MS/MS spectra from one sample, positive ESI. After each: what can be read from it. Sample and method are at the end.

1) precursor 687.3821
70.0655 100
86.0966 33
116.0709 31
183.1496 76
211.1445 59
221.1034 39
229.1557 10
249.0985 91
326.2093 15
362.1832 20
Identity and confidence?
Likely formula C33H50N8O8 ([M+H]+, ion C33H51N8O8+). Observed at 321 s.

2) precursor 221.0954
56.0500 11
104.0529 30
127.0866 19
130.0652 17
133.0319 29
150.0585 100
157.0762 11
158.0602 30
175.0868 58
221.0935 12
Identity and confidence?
Likely formula C8H16N2O3S ([M+H]+, ion C8H17N2O3S+). Observed at 51 s.
Chance of each structure for C8H16N2O3S [M+H]+: Alanyl-methionine, CSCCC(NC(=O)C(C)N)C(=O)O (0.30); not listed (0.70)

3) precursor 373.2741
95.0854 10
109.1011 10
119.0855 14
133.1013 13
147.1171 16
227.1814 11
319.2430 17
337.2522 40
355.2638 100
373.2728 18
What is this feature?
The ion is C24H37O3+. Likely class: Steroids and steroid derivatives. Observed at 607 s.

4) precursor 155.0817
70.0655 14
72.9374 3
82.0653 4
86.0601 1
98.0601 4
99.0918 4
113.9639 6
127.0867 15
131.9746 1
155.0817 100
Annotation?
[M+H]+ of C7H10N2O2: Cyclo-prolylglycine, O=C1NCC(=O)N2CCCC12, or an isomer much like it. Observed at 613 s.
Chance of each structure for C7H10N2O2 [M+H]+: Cyclo-prolylglycine, O=C1NCC(=O)N2CCCC12 (0.90); not listed (0.10)

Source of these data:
Organism: Bacteroides thetaiotaomicron
Mass spectrometer: Q Exactive
Preparation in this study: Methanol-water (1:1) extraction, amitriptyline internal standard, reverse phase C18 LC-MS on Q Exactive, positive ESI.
Sample: time: 24 h; treatment: none (BHI only); dose: 100 uL; extract: methanol-water (1:1); method: C18 reverse phase, positive ESI, Q Exactive; medium: diluted BHI; strain: VPI-5482; material: culture supernatant; setting: anaerobic
Data set: Bacteroides thetaiotaomicron
